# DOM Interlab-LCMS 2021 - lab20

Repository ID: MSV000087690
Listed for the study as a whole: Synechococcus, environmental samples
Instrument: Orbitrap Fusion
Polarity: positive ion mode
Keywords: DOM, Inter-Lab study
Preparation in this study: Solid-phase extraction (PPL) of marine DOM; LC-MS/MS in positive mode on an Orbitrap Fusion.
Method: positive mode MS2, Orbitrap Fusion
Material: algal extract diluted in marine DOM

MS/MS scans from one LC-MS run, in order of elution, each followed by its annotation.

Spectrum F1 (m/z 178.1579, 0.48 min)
178.157 999 C12H20N+ precursor
133.100 168 C10H13+ loss of C2H7N
162.126 151 C11H16N+ loss of CH4
176.142 89
120.080 27 C8H10N+ loss of C4H10
136.111 20 C9H14N+ loss of C3H6
134.095 14 C9H12N+ loss of C3H8
148.111 10 C10H14N+ loss of C2H6
-> Ion C12H20N+, likely [M+H]+ of C12H19N; structure open. Class: Benzene and substituted derivatives. Estimated probability 0.98.
Candidates for C12H19N [M+H]+, with the chance of each: 0.31 2,6-Diisopropylaniline, CC(C)c1cccc(C(C)C)c1N; 0.69 none of these

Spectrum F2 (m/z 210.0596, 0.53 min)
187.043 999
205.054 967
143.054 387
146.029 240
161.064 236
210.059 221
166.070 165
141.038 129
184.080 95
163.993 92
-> Unknown.

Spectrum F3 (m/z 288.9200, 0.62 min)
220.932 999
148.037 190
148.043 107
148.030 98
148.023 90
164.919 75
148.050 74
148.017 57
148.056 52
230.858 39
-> Not annotated.

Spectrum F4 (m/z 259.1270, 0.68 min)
259.127 999 C11H19N2O5+ precursor
244.103 279 C10H16N2O5+•
184.083 237 C8H12N2O3+•
213.085 107 C9H13N2O4+ loss of C2H6O
223.106 51 C11H15N2O3+ loss of 2 H2O
185.090 50 C8H13N2O3+ loss of C3H6O2
212.077 39 C9H12N2O4+•
151.085 17 C8H11N2O+
208.082 15
163.085 15 C9H11N2O+ loss of C2H8O4
-> Ion C11H19N2O5+, likely [M+H]+ of C11H18N2O5; structure open. Estimated probability 1.00.
Candidates for C11H18N2O5 [M+H]+, with the chance of each: 0.29 aplysiapalythine C, CN=C1CC(O)(CO)CC(NCC(=O)O)=C1OC; 0.06 COC1=C(NC=C(O)CO)CC(O)(CO)CC1=N (in silico); 0.65 none of these

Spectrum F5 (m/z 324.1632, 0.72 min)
324.161 999 C13H26NO8+ precursor
292.136 668 C12H22NO7+ loss of CH4O
306.152 654 C13H24NO7+ loss of H2O
130.085 376 C6H12NO2+
160.095 308 C7H14NO3+
146.080 241 C6H12NO3+
274.126 165 C12H20NO6+ loss of CH6O2
288.142 104 C13H22NO6+ loss of 2 H2O
144.101 93 C7H14NO2+
260.112 84
-> Ion C13H26NO8+, likely [M+H]+ of C13H25NO8; structure open. Class: Organooxygen compounds. Estimated probability 0.95.

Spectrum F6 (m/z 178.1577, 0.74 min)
178.157 999 C12H20N+ precursor
133.100 185 C10H13+ loss of C2H7N
162.126 158 C11H16N+ loss of CH4
176.142 88
120.080 34 C8H10N+ loss of C4H10
136.111 21 C9H14N+ loss of C3H6
134.095 19 C9H12N+ loss of C3H8
146.080 17
160.111 17
137.078 9
-> Ion C12H20N+, likely [M+H]+ of C12H19N; structure open. Estimated probability 0.98.
Candidates for C12H19N [M+H]+, with the chance of each: 0.31 2,6-Diisopropylaniline, CC(C)c1cccc(C(C)C)c1N; 0.69 none of these

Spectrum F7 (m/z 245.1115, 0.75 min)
245.111 999 C10H17N2O5+ precursor
186.098 334
230.088 178 C9H14N2O5+•
209.090 53 C10H13N2O3+ loss of 2 H2O
137.070 50 C7H9N2O+
184.082 36 C8H12N2O3+•
199.106 30 C9H15N2O3+ loss of CH2O2
150.077 27
151.085 18 C8H11N2O+ loss of C2H6O4
197.090 16 C9H13N2O3+ loss of CH4O2
-> Composition C10H17N2O5+; not identified further. Class: Carboxylic acids and derivatives. Estimated probability 1.00.

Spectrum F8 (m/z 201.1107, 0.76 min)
129.053 999 C6H9O3+ loss of C4H8O
186.098 488
147.064 475 C6H11O4+ loss of C4H6
201.110 247 C10H17O4+ precursor
183.100 163 C10H15O3+ loss of H2O
123.079 82 C8H11O+ loss of C2H6O3
155.973 77
137.070 69
151.074 68 C9H11O2+ loss of CH6O2
132.957 58
-> Composition C10H17O4+; not identified further. Estimated probability 0.99.
Candidates for C10H16O4 [M+H]+, with the chance of each: 0.16 1,6-dioxacyclododecane-7,12-dione, O=C1CCCCC(=O)OCCCCO1; 0.84 none of these

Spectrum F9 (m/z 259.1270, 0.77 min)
259.126 999 C11H19N2O5+ precursor
244.103 263 C10H16N2O5+•
184.083 234 C8H12N2O3+•
213.085 102 C9H13N2O4+ loss of C2H6O
185.090 51 C8H13N2O3+ loss of C3H6O2
223.106 48 C11H15N2O3+ loss of 2 H2O
212.077 39 C9H12N2O4+•
151.085 17 C8H11N2O+
199.106 15 C9H15N2O3+ loss of C2H4O2
208.082 15
-> Ion C11H19N2O5+, likely [M+H]+ of C11H18N2O5; structure open. Estimated probability 1.00.
Candidates for C11H18N2O5 [M+H]+, with the chance of each: 0.29 aplysiapalythine C, CN=C1CC(O)(CO)CC(NCC(=O)O)=C1OC; 0.06 COC1=C(NC=C(O)CO)CC(O)(CO)CC1=N (in silico); 0.65 none of these

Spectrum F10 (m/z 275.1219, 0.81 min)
275.121 999 C11H19N2O6+ precursor
260.098 189 C10H16N2O6+•
200.077 116 C8H12N2O4+•
229.080 50 C9H13N2O5+ loss of C2H6O
167.080 35 C8H11N2O2+
213.085 33 C9H13N2O4+ loss of C2H6O2
227.101 29 C10H15N2O4+ loss of CH4O2
211.069 26 C9H11N2O4+ loss of C2H8O2
228.072 26 C9H12N2O5+•
148.032 21
-> Ion C11H19N2O6+, likely [M+H]+ of C11H18N2O6; structure open. Estimated probability 0.98.

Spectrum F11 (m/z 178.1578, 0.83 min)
178.157 999 C12H20N+ precursor
133.100 181 C10H13+ loss of C2H7N
162.126 149 C11H16N+ loss of CH4
176.142 88
120.080 28 C8H10N+ loss of C4H10
136.111 22 C9H14N+ loss of C3H6
134.095 15 C9H12N+ loss of C3H8
148.111 9 C10H14N+ loss of C2H6
160.111 7
146.080 6
-> Ion C12H20N+, likely [M+H]+ of C12H19N; structure open. Estimated probability 0.98.
Candidates for C12H19N [M+H]+, with the chance of each: 0.31 2,6-Diisopropylaniline, CC(C)c1cccc(C(C)C)c1N; 0.69 none of these

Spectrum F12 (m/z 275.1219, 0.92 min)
275.121 999 C11H19N2O6+ precursor
260.098 186 C10H16N2O6+•
200.077 113 C8H12N2O4+•
167.080 42 C8H11N2O2+
229.080 41 C9H13N2O5+ loss of C2H6O
227.101 35 C10H15N2O4+ loss of CH4O2
213.085 27 C9H13N2O4+ loss of C2H6O2
211.069 25 C9H11N2O4+ loss of C2H8O2
228.072 22 C9H12N2O5+•
201.085 18 C8H13N2O4+ loss of C3H6O2
-> Ion C11H19N2O6+, likely [M+H]+ of C11H18N2O6; structure open. Estimated probability 0.99.

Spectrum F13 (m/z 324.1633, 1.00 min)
292.137 999 C12H22NO7+ loss of CH4O
324.162 760 C13H26NO8+ precursor
306.152 634 C13H24NO7+ loss of H2O
146.080 522 C6H12NO3+
130.085 460 C6H12NO2+
274.126 234 C12H20NO6+ loss of CH6O2
160.095 214 C7H14NO3+
288.142 99 C13H22NO6+ loss of 2 H2O
142.085 84 C7H12NO2+
128.069 79 C6H10NO2+
-> Composition C13H26NO8+; not identified further. Class: Organooxygen compounds. Estimated probability 1.00.

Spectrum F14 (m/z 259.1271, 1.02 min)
259.127 999 C11H19N2O5+ precursor
244.103 264 C10H16N2O5+•
184.083 227 C8H12N2O3+•
213.085 110 C9H13N2O4+ loss of C2H6O
223.106 56 C11H15N2O3+ loss of 2 H2O
194.939 54
212.950 45
185.090 39 C8H13N2O3+ loss of C3H6O2
217.955 38
212.078 34 C9H12N2O4+•
-> Ion C11H19N2O5+, likely [M+H]+ of C11H18N2O5; structure open. Estimated probability 0.96.
Candidates for C11H18N2O5 [M+H]+, with the chance of each: 0.29 aplysiapalythine C, CN=C1CC(O)(CO)CC(NCC(=O)O)=C1OC; 0.06 COC1=C(NC=C(O)CO)CC(O)(CO)CC1=N (in silico); 0.65 none of these

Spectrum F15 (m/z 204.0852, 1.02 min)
138.054 999 C7H8NO2+ loss of CH6O3
126.054 641 C6H8NO2+ loss of C2H6O3
144.064 367 C6H10NO3+ loss of C2H4O2
181.009 225
168.064 139 C8H10NO3+ loss of 2 H2O
204.085 117 C8H14NO5+ precursor
171.025 110
186.075 89 C8H12NO4+ loss of H2O
153.014 73
128.069 51 C6H10NO2+ loss of C2H4O3
-> Composition C8H14NO5+; not identified further. Estimated probability 1.00.

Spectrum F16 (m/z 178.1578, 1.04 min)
178.157 999 C12H20N+ precursor
133.100 178 C10H13+ loss of C2H7N
162.126 152 C11H16N+ loss of CH4
176.142 95
120.080 30 C8H10N+ loss of C4H10
136.111 21 C9H14N+ loss of C3H6
134.095 14 C9H12N+ loss of C3H8
148.111 10 C10H14N+ loss of C2H6
160.111 9
150.090 7
-> Ion C12H20N+, likely [M+H]+ of C12H19N; structure open. Class: Benzene and substituted derivatives. Estimated probability 0.98.
Candidates for C12H19N [M+H]+, with the chance of each: 0.31 2,6-Diisopropylaniline, CC(C)c1cccc(C(C)C)c1N; 0.69 none of these

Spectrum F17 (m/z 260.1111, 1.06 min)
260.111 999 C11H18NO6+ precursor
214.105 343 C10H16NO4+ loss of CH2O2
152.069 229 C8H10NO2+
182.080 161 C9H12NO3+ loss of C2H6O3
224.090 139 C11H14NO4+ loss of 2 H2O
154.085 120 C8H12NO2+
200.090 104 C9H14NO4+ loss of C2H4O2
160.096 78 C7H14NO3+
242.100 74 C11H16NO5+ loss of H2O
164.069 73 C9H10NO2+ loss of C2H8O4
-> Composition C11H18NO6+; not identified further. Class: Carboxylic acids and derivatives. Estimated probability 1.00.

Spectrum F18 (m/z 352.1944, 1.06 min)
352.194 999 C15H30NO8+ precursor
174.111 478 C8H16NO3+
160.096 123 C7H14NO3+
334.183 116 C15H28NO7+ loss of H2O
316.100 66
188.126 63 C9H18NO3+
132.101 57 C6H14NO2+
311.077 42
320.167 37 C14H26NO7+ loss of CH4O
179.032 36 C9H7O4+
-> Composition C15H30NO8+; not identified further. Estimated probability 0.99.

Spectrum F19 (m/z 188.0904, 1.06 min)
128.070 999 C6H10NO2+ loss of C2H4O2
188.090 327 C8H14NO4+ precursor
146.080 315 C6H12NO3+ loss of C2H2O
126.054 307 C6H8NO2+ loss of C2H6O2
170.080 293 C8H12NO3+ loss of H2O
129.053 215 C6H9O3+ loss of C2H5NO
146.995 124
128.985 101
152.069 66 C8H10NO2+ loss of 2 H2O
170.116 46
-> Composition C8H14NO4+; not identified further. Estimated probability 1.00.

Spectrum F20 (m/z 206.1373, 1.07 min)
206.137 999 C9H20NO4+ precursor
174.111 706 C8H16NO3+ loss of CH4O
142.085 445 C7H12NO2+ loss of C2H8O2
156.064 334
133.087 195 C9H11N+•
152.055 155
188.105 138
126.054 123 C6H8NO2+ loss of C3H12O2
174.074 98
160.111 86
-> Composition C9H20NO4+; not identified further. Estimated probability 1.00.

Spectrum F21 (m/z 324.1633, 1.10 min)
324.162 999 C13H26NO8+ precursor
306.152 741 C13H24NO7+ loss of H2O
130.085 638 C6H12NO2+
146.080 567 C6H12NO3+
292.136 524 C12H22NO7+ loss of CH4O
274.126 320 C12H20NO6+ loss of CH6O2
160.096 153 C7H14NO3+
167.032 123 C8H7O4+
242.100 118 C11H16NO5+ loss of C2H10O3
139.038 113 C7H7O3+
-> Composition C13H26NO8+; not identified further. Class: Organooxygen compounds. Estimated probability 1.00.

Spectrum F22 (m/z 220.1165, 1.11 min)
128.070 999 C6H10NO2+ loss of C3H8O3
170.080 468 C8H12NO3+ loss of CH6O2
188.090 442 C8H14NO4+ loss of CH4O
129.053 335 C6H9O3+ loss of C3H9NO2
146.080 267 C6H12NO3+ loss of C3H6O2
188.126 176
148.035 142
126.054 129 C6H8NO2+ loss of C3H10O3
152.069 98 C8H10NO2+ loss of CH8O3
142.085 88 C7H12NO2+ loss of C2H6O3
-> Ion C9H18NO5+, likely [M+H]+ of C9H17NO5; structure open. Estimated probability 0.95.

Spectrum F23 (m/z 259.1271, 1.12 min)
259.126 999 C11H19N2O5+ precursor
244.103 283 C10H16N2O5+•
184.083 208 C8H12N2O3+•
194.939 196
172.095 152 C8H14NO3+ loss of C3H5NO2
212.949 145
217.955 145
213.085 100 C9H13N2O4+ loss of C2H6O
166.944 90
184.955 85
-> Ion C11H19N2O5+, likely [M+H]+ of C11H18N2O5; structure open. Estimated probability 0.99.

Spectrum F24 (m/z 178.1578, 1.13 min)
178.157 999 C12H20N+ precursor
133.100 188 C10H13+ loss of C2H7N
162.126 158 C11H16N+ loss of CH4
176.142 91
120.080 27 C8H10N+ loss of C4H10
136.111 20 C9H14N+ loss of C3H6
134.095 14 C9H12N+ loss of C3H8
148.111 9 C10H14N+ loss of C2H6
160.111 7
-> Ion C12H20N+, likely [M+H]+ of C12H19N; structure open. Class: Benzene and substituted derivatives. Estimated probability 0.98.
Candidates for C12H19N [M+H]+, with the chance of each: 0.31 2,6-Diisopropylaniline, CC(C)c1cccc(C(C)C)c1N; 0.69 none of these

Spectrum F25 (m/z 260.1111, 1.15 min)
260.111 999 C11H18NO6+ precursor
214.105 297 C10H16NO4+ loss of CH2O2
152.069 233 C8H10NO2+
224.090 143 C11H14NO4+ loss of 2 H2O
182.079 143 C9H12NO3+ loss of C2H6O3
154.085 101 C8H12NO2+
200.090 96 C9H14NO4+ loss of C2H4O2
190.951 89
160.095 87 C7H14NO3+
172.941 79
-> Ion C11H18NO6+, likely [M+H]+ of C11H17NO6; structure open. Class: Carboxylic acids and derivatives. Estimated probability 0.93.

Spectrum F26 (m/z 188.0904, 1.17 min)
128.070 999 C6H10NO2+ loss of C2H4O2
146.080 597 C6H12NO3+ loss of C2H2O
188.090 572 C8H14NO4+ precursor
129.054 565 C6H9O3+ loss of C2H5NO
170.079 334 C8H12NO3+ loss of H2O
126.054 308 C6H8NO2+ loss of C2H6O2
152.069 84 C8H10NO2+ loss of 2 H2O
146.995 67
170.116 60
142.121 60
-> Composition C8H14NO4+; not identified further. Estimated probability 1.00.

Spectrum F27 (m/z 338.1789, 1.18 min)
160.095 999 C7H14NO3+
338.177 577 C14H28NO8+ precursor
306.152 414 C13H24NO7+ loss of CH4O
320.168 295 C14H26NO7+ loss of H2O
174.111 193 C8H16NO3+
146.080 168 C6H12NO3+
288.141 136 C13H22NO6+ loss of CH6O2
144.100 105 C7H14NO2+
142.085 97 C7H12NO2+
320.122 67
-> Composition C14H28NO8+; not identified further. Class: Organooxygen compounds. Estimated probability 1.00.

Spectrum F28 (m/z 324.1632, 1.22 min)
146.080 999 C6H12NO3+
292.137 457 C12H22NO7+ loss of CH4O
324.160 413 C13H26NO8+ precursor
306.152 256 C13H24NO7+ loss of H2O
130.085 207 C6H12NO2+
193.041 195
160.096 169 C7H14NO3+
274.126 168 C12H20NO6+ loss of CH6O2
128.069 151 C6H10NO2+
280.109 91
-> Ion C13H26NO8+, likely [M+H]+ of C13H25NO8; structure open. Class: Organooxygen compounds. Estimated probability 0.94.

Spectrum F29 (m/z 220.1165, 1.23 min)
128.069 999 C6H10NO2+ loss of C3H8O3
170.080 886 C8H12NO3+ loss of CH6O2
188.090 708 C8H14NO4+ loss of CH4O
126.054 438 C6H8NO2+ loss of C3H10O3
146.080 431 C6H12NO3+ loss of C3H6O2
152.069 315 C8H10NO2+ loss of CH8O3
188.126 233
129.054 170 C6H9O3+ loss of C3H9NO2
156.100 169 C8H14NO2+ loss of CH2O2 + H2O
148.039 122
-> Ion C9H18NO5+, likely [M+H]+ of C9H17NO5; structure open. Estimated probability 0.96.

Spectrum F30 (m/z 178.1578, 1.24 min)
178.157 999 C12H20N+ precursor
133.100 171 C10H13+ loss of C2H7N
162.126 160 C11H16N+ loss of CH4
176.142 84
120.080 26 C8H10N+ loss of C4H10
136.111 20 C9H14N+ loss of C3H6
134.095 18 C9H12N+ loss of C3H8
121.088 14
160.111 12
148.111 10 C10H14N+ loss of C2H6
-> Ion C12H20N+, likely [M+H]+ of C12H19N; structure open. Class: Benzene and substituted derivatives. Estimated probability 0.98.
Candidates for C12H19N [M+H]+, with the chance of each: 0.31 2,6-Diisopropylaniline, CC(C)c1cccc(C(C)C)c1N; 0.69 none of these
